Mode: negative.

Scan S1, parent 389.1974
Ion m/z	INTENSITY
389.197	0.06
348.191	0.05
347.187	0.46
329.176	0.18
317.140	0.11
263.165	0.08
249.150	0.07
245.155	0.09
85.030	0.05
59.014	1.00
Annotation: Composition C22H29O6-; not identified further. CE 27.5.
Peak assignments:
  389.197 C22H29O6- precursor
  347.187 C20H27O5- (C2H2O lost)
  329.176 C20H25O4- (C2H4O2 lost)
  317.140 C18H21O5- (C4H8O lost)
  263.165 C16H23O3- (C6H6O3 lost)
  249.150 C15H21O3- (C7H8O3 lost)
  245.155 C16H21O2- (C6H8O4 lost)
  85.030 C4H5O2-
  59.014 C2H3O2-

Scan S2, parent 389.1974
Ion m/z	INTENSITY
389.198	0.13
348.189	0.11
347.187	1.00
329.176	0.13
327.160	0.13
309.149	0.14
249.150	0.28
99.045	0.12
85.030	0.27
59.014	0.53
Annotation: Composition C22H29O6-; not identified further. CE 27.5.
Peak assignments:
  389.198 C22H29O6- precursor
  347.187 C20H27O5- (C2H2O lost)
  329.176 C20H25O4- (C2H4O2 lost)
  327.160 C20H23O4- (C2H6O2 lost)
  309.149 C20H21O3- (C2H8O3 lost)
  249.150 C15H21O3- (C7H8O3 lost)
  99.045 C5H7O2-
  85.030 C4H5O2-
  59.014 C2H3O2-

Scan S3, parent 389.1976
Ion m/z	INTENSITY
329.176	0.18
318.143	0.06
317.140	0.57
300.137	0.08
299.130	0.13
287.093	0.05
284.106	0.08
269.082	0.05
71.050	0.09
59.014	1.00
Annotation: Composition C22H29O6-; not identified further. CE 27.5.
Peak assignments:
  329.176 C20H25O4- (C2H4O2 lost)
  317.140 C18H21O5- (C4H8O lost)
  299.130 C18H19O4- (C4H10O2 lost)
  287.093 C16H15O5- (C6H14O lost)
  71.050 C4H7O-
  59.014 C2H3O2-

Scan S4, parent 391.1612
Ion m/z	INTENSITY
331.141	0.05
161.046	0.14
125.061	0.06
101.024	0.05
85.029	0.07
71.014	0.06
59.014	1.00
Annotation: Composition C17H27O10-; not identified further. CE 27.5.
Peak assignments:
  331.141 C15H23O8- (C2H4O2 lost)
  161.046 C6H9O5-
  125.061 C7H9O2-
  101.024 C4H5O3-
  85.029 C4H5O2-
  71.014 C3H3O2-
  59.014 C2H3O2-

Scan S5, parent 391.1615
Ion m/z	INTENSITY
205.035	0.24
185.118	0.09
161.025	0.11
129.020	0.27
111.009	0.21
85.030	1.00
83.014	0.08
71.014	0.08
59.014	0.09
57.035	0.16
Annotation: The ion is best explained as C17H27O10-. CE 27.5.
Peak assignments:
  205.035 C7H9O7- (C10H18O3 lost)
  185.118 C10H17O3-
  161.025 C9H5O3-
  129.020 C5H5O4-
  111.009 C5H3O3-
  85.030 C4H5O2-
  83.014 C4H3O2-
  71.014 C3H3O2-
  59.014 C2H3O2-
  57.035 C3H5O-

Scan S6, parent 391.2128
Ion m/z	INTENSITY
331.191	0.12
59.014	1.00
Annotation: Composition C22H31O6-; not identified further. CE 27.5.
Peak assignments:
  331.191 C20H27O4- (C2H4O2 lost)
  59.014 C2H3O2-

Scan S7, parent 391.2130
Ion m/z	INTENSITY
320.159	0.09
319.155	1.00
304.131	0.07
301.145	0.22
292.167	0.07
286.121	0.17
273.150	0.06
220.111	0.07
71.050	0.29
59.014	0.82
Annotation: Composition C22H31O6-; not identified further. CE 27.5.
Peak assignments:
  319.155 C18H23O5- (C4H8O lost)
  301.145 C18H21O4- (C4H10O2 lost)
  286.121 C17H18O4-•
  273.150 C17H21O3- (C5H10O3 lost)
  71.050 C4H7O-
  59.014 C2H3O2-

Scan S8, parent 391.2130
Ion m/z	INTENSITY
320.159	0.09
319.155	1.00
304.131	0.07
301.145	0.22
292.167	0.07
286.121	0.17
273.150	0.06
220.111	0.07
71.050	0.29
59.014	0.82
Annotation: Composition C22H31O6-; not identified further. CE 27.5.
Peak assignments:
  319.155 C18H23O5- (C4H8O lost)
  301.145 C18H21O4- (C4H10O2 lost)
  286.121 C17H18O4-•
  273.150 C17H21O3- (C5H10O3 lost)
  71.050 C4H7O-
  59.014 C2H3O2-

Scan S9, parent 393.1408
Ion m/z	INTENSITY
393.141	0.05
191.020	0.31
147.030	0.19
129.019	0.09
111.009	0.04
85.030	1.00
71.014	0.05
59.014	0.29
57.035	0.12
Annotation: Ion C16H25O11-, likely [M-H]- of C16H26O11; structure open. CE 27.5.
Peak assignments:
  393.141 C16H25O11- precursor
  191.020 C6H7O7-
  147.030 C5H7O5-
  129.019 C5H5O4-
  111.009 C5H3O3-
  85.030 C4H5O2-
  71.014 C3H3O2-
  59.014 C2H3O2-
  57.035 C3H5O-
Ranked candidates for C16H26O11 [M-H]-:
  O=C(O)CCCCCCCCC(=O)OC(C(=O)O)C(O)C(O)C(O)C(=O)O (in silico): 13%
  none of these: 87%

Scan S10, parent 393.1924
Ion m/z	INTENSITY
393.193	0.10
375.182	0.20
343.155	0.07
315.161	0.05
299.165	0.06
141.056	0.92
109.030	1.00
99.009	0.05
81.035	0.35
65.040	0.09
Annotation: Ion C21H29O7-, likely [M-H]- of C21H30O7; structure open. CE 27.5.
Peak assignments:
  393.193 C21H29O7- precursor
  375.182 C21H27O6- (H2O lost)
  343.155 C20H23O5- (CH6O2 lost)
  315.161 C19H23O4- (C2H6O3 lost)
  299.165 C19H23O3- (C2H6O4 lost)
  141.056 C7H9O3-
  109.030 C6H5O2-
  99.009 C4H3O3-
  81.035 C5H5O-
  65.040 C5H5-

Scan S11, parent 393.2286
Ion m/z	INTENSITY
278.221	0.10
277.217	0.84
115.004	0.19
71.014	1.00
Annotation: Ion C22H33O6-, likely [M-H]- of C22H34O6; structure open. Class: Fatty Acyls. CE 27.5.
Peak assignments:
  277.217 C18H29O2- (C4H4O4 lost)
  115.004 C4H3O4-
  71.014 C3H3O2-

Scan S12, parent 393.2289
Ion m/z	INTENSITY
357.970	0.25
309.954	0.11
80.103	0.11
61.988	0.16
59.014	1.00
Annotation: Composition C22H33O6-; not identified further. CE 27.5.
Peak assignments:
  59.014 C2H3O2-

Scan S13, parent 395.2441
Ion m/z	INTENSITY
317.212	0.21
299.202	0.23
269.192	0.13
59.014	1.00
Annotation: Composition C22H35O6-; not identified further. Class: Prenol lipids. CE 27.5.
Peak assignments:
  317.212 C20H29O3- (C2H6O3 lost)
  299.202 C20H27O2- (C2H8O4 lost)
  269.192 C19H25O- (C3H10O5 lost)
  59.014 C2H3O2-

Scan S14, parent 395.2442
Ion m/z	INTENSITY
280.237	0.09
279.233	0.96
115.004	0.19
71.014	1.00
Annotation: Composition C22H35O6-; not identified further. CE 27.5.
Peak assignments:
  279.233 C18H31O2- (C4H4O4 lost)
  115.004 C4H3O4-
  71.014 C3H3O2-

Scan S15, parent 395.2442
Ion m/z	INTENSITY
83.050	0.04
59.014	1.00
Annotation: Composition C22H35O6-; not identified further. CE 27.5.
Peak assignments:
  83.050 C5H7O-
  59.014 C2H3O2-

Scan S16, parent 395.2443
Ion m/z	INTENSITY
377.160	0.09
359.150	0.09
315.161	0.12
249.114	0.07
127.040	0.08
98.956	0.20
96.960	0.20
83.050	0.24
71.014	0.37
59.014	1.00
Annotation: Composition C22H35O6-; not identified further. CE 27.5.
Peak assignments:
  315.161 C19H23O4- (C3H12O2 lost)
  249.114 C14H17O4- (C8H18O2 lost)
  127.040 C6H7O3-
  83.050 C5H7O-
  71.014 C3H3O2-
  59.014 C2H3O2-

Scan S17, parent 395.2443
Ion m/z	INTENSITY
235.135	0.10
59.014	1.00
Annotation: Composition C22H35O6-; not identified further. CE 27.5.
Peak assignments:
  235.135 C14H19O3- (C8H16O3 lost)
  59.014 C2H3O2-
Ranked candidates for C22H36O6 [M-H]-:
  CCCCCC(O)C=CC1C(CCCCCCC(=O)O)=C(OC(C)=O)CC1O: 19%
  PGF2alpha-11-acetate, CCCCCC(O)C=CC1C(OC(C)=O)CC(O)C1CC=CCCCC(=O)O: 5%
  none of these: 76%

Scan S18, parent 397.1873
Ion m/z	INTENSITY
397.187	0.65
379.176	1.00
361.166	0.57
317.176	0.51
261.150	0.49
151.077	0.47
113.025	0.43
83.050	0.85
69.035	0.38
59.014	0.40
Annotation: Ion C20H29O8-, likely [M-H]- of C20H30O8; structure open. CE 27.5.
Peak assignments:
  397.187 C20H29O8- precursor
  379.176 C20H27O7- (H2O lost)
  361.166 C20H25O6- (2 H2O lost)
  317.176 C19H25O4- (CH4O4 lost)
  261.150 C16H21O3- (C4H8O5 lost)
  151.077 C9H11O2-
  113.025 C5H5O3-
  83.050 C5H7O-
  69.035 C4H5O-
  59.014 C2H3O2-

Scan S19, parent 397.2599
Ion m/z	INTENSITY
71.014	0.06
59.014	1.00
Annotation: Composition C22H37O6-; not identified further. CE 27.5.
Peak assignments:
  71.014 C3H3O2-
  59.014 C2H3O2-

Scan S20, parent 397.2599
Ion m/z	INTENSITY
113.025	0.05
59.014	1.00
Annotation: Composition C22H37O6-; not identified further. CE 27.5.
Peak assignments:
  113.025 C5H5O3-
  59.014 C2H3O2-

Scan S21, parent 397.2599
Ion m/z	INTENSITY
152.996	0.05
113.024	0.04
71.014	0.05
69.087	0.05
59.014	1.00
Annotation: Composition C22H37O6-; not identified further. CE 27.5.
Peak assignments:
  113.024 C5H5O3-
  71.014 C3H3O2-
  59.014 C2H3O2-

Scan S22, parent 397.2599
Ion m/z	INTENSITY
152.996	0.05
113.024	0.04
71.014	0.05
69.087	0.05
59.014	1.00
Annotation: Composition C22H37O6-; not identified further. CE 27.5.
Peak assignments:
  113.024 C5H5O3-
  71.014 C3H3O2-
  59.014 C2H3O2-

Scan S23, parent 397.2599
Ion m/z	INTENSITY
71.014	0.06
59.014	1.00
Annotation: Composition C22H37O6-; not identified further. CE 27.5.
Peak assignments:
  71.014 C3H3O2-
  59.014 C2H3O2-

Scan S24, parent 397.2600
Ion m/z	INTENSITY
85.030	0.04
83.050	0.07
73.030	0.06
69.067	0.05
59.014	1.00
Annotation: Composition C22H37O6-; not identified further. CE 27.5.
Peak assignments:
  85.030 C4H5O2-
  83.050 C5H7O-
  73.030 C3H5O2-
  59.014 C2H3O2-

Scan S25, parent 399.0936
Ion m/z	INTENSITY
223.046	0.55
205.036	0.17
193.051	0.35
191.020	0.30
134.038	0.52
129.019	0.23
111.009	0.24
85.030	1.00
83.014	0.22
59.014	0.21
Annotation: Ion C17H19O11-, likely [M-H]- of C17H20O11; structure open. CE 27.5.
Peak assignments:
  223.046 C7H11O8- (C10H8O3 lost)
  205.036 C7H9O7- (C10H10O4 lost)
  193.051 C10H9O4-
  191.020 C6H7O7-
  134.038 C8H6O2-•
  129.019 C5H5O4-
  111.009 C5H3O3-
  85.030 C4H5O2-
  83.014 C4H3O2-
  59.014 C2H3O2-
Ranked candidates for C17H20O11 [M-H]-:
  COc1cc(C=CC(=O)OC(C(=O)O)C(O)C(OC)C(O)C(=O)O)ccc1O: 10%
  COC(=O)C(OC(=O)C=Cc1ccc(O)c(OC)c1)C(O)C(O)C(O)C(=O)O (in silico): 8%
  none of these: 82%

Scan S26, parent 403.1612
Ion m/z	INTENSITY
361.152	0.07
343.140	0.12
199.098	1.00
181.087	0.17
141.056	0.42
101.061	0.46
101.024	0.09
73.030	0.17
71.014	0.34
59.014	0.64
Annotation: Composition C18H27O10-; not identified further. CE 27.5.
Peak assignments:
  361.152 C16H25O9- (C2H2O lost)
  343.140 C16H23O8- (C2H4O2 lost)
  199.098 C10H15O4-
  181.087 C10H13O3-
  141.056 C7H9O3-
  101.061 C5H9O2-
  101.024 C4H5O3-
  73.030 C3H5O2-
  71.014 C3H3O2-
  59.014 C2H3O2-

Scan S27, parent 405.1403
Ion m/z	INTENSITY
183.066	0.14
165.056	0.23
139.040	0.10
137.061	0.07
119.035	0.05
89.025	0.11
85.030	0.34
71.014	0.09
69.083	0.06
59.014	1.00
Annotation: Ion C17H25O11-, likely [M+CH3COO]- of C15H22O9; structure open. Class: Prenol lipids. CE 27.5.
Peak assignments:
  183.066 C9H11O4-
  165.056 C9H9O3-
  139.040 C7H7O3-
  137.061 C8H9O2-
  119.035 C4H7O4-
  89.025 C3H5O3-
  85.030 C4H5O2-
  71.014 C3H3O2-
  59.014 C2H3O2-
Ranked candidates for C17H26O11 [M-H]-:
  8-O-acetylharpagide, CC(=O)OC1(C)CC(O)C2(O)C=COC(OC3OC(CO)C(O)C(O)C3O)C12: 15%
  none of these: 85%

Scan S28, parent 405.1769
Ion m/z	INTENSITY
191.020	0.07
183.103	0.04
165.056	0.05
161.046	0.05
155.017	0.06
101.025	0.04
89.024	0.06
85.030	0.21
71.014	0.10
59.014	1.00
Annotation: Composition C18H29O10-; not identified further. CE 27.5.
Peak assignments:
  191.020 C6H7O7-
  183.103 C10H15O3-
  165.056 C9H9O3-
  161.046 C6H9O5-
  101.025 C4H5O3-
  89.024 C3H5O3-
  85.030 C4H5O2-
  71.014 C3H3O2-
  59.014 C2H3O2-

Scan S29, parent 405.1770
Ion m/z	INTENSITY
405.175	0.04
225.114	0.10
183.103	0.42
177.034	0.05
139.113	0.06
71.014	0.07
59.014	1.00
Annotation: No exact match. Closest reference: 12:4+3O fatty acyl hexoside, O=C(O)CC1CCC(=O)C1CC=CCCOC1OC(CO)C(O)C(O)C1O ([M-H]- 387.1661), shifted by +18.0106 (+H2O). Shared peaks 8, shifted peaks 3. That gives C18H29O10-. The scaffold is a hypothesis. CE 27.5.
Peak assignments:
  405.175 C18H29O10- precursor
  225.114 C12H17O4- (C6H12O6 lost)
  71.014 C3H3O2-
  59.014 C2H3O2-

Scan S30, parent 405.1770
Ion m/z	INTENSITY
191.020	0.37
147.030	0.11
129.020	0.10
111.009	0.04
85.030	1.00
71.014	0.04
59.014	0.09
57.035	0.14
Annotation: Tentative composition C18H29O10-. CE 27.5.
Peak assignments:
  191.020 C6H7O7-
  147.030 C5H7O5-
  129.020 C5H5O4-
  111.009 C5H3O3-
  85.030 C4H5O2-
  71.014 C3H3O2-
  59.014 C2H3O2-
  57.035 C3H5O-

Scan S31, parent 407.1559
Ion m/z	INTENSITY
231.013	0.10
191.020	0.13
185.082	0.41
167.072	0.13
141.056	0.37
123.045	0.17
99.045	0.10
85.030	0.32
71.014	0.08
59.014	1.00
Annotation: Ion C17H27O11-, likely [M+CH3COO]- of C15H24O9; structure open. Class: Prenol lipids. CE 27.5.
Peak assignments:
  191.020 C6H7O7-
  185.082 C9H13O4-
  167.072 C9H11O3-
  141.056 C7H9O3-
  123.045 C7H7O2-
  99.045 C5H7O2-
  85.030 C4H5O2-
  71.014 C3H3O2-
  59.014 C2H3O2-
Ranked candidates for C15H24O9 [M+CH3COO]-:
  Ajugol, CC1(O)CC(O)C2C=COC(OC3OC(CO)C(O)C(O)C3O)C21: 30%
  none of these: 70%

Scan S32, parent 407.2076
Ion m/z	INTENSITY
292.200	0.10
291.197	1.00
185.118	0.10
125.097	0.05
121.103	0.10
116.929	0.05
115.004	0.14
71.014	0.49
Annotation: Ion C22H31O7-, likely [M-H]- of C22H32O7; structure open. Class: Fatty Acyls. CE 27.5.
Peak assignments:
  291.197 C18H27O3- (C4H4O4 lost)
  185.118 C10H17O3-
  125.097 C8H13O-
  121.103 C9H13-
  115.004 C4H3O4-
  71.014 C3H3O2-
Ranked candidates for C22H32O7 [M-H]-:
  CCC=CCC1C(=O)C=CC1CCCCCCCC(=O)OC(CC(=O)O)C(=O)O (in silico): 11%
  none of these: 89%

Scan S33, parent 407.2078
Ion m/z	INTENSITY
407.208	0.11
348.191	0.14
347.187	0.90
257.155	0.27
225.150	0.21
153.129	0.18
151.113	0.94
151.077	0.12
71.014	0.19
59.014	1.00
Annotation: Composition C22H31O7-; not identified further. Class: Prenol lipids. CE 27.5.
Peak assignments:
  407.208 C22H31O7- precursor
  347.187 C20H27O5- (C2H4O2 lost)
  257.155 C17H21O2- (C5H10O5 lost)
  225.150 C13H21O3- (C9H10O4 lost)
  153.129 C10H17O-
  151.113 C10H15O-
  151.077 C9H11O2-
  71.014 C3H3O2-
  59.014 C2H3O2-

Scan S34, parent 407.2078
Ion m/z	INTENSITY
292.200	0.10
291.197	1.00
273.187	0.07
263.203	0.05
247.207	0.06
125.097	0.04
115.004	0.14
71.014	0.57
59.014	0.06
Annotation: Composition C22H31O7-; not identified further. Class: Fatty Acyls. CE 27.5.
Peak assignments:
  291.197 C18H27O3- (C4H4O4 lost)
  273.187 C18H25O2- (C4H6O5 lost)
  263.203 C17H27O2- (C5H4O5 lost)
  247.207 C17H27O- (C5H4O6 lost)
  125.097 C8H13O-
  115.004 C4H3O4-
  71.014 C3H3O2-
  59.014 C2H3O2-

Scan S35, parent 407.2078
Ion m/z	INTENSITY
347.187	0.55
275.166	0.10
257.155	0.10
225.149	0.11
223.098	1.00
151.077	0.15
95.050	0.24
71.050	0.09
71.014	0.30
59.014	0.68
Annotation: Composition C22H31O7-; not identified further. CE 27.5.
Peak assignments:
  347.187 C20H27O5- (C2H4O2 lost)
  275.166 C17H23O3- (C5H8O4 lost)
  257.155 C17H21O2- (C5H10O5 lost)
  225.149 C13H21O3- (C9H10O4 lost)
  223.098 C12H15O4- (C10H16O3 lost)
  151.077 C9H11O2-
  95.050 C6H7O-
  71.050 C4H7O-
  71.014 C3H3O2-
  59.014 C2H3O2-

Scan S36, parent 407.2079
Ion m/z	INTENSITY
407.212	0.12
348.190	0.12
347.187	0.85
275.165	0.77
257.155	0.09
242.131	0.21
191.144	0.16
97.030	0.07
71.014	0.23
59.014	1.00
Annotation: Composition C22H31O7-; not identified further. CE 27.5.
Peak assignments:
  407.212 C22H31O7- precursor
  347.187 C20H27O5- (C2H4O2 lost)
  275.165 C17H23O3- (C5H8O4 lost)
  257.155 C17H21O2- (C5H10O5 lost)
  242.131 C16H18O2-•
  191.144 C13H19O-
  97.030 C5H5O2-
  71.014 C3H3O2-
  59.014 C2H3O2-

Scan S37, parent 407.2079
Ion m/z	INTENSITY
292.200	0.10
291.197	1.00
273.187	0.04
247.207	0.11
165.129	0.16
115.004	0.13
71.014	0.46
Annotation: Composition C22H31O7-; not identified further. Class: Fatty Acyls. CE 27.5.
Peak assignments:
  291.197 C18H27O3- (C4H4O4 lost)
  273.187 C18H25O2- (C4H6O5 lost)
  247.207 C17H27O- (C5H4O6 lost)
  165.129 C11H17O-
  115.004 C4H3O4-
  71.014 C3H3O2-

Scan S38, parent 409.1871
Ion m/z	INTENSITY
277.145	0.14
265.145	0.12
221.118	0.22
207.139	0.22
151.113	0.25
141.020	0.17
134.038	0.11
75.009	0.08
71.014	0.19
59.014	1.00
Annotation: Ion C21H29O8-, likely [M-H]- of C21H30O8; structure open. CE 27.5.
Peak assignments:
  277.145 C16H21O4- (C5H8O4 lost)
  265.145 C15H21O4- (C6H8O4 lost)
  221.118 C13H17O3- (C8H12O5 lost)
  207.139 C13H19O2-
  151.113 C10H15O-
  141.020 C6H5O4-
  134.038 C8H6O2-•
  75.009 C2H3O3-
  71.014 C3H3O2-
  59.014 C2H3O2-

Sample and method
Organism listed for the study: Leonurus japonicus
MS platform: Q Exactive
Title: Reference metabolome of Leonurus japonicus, several tissues, redundant spectra removed
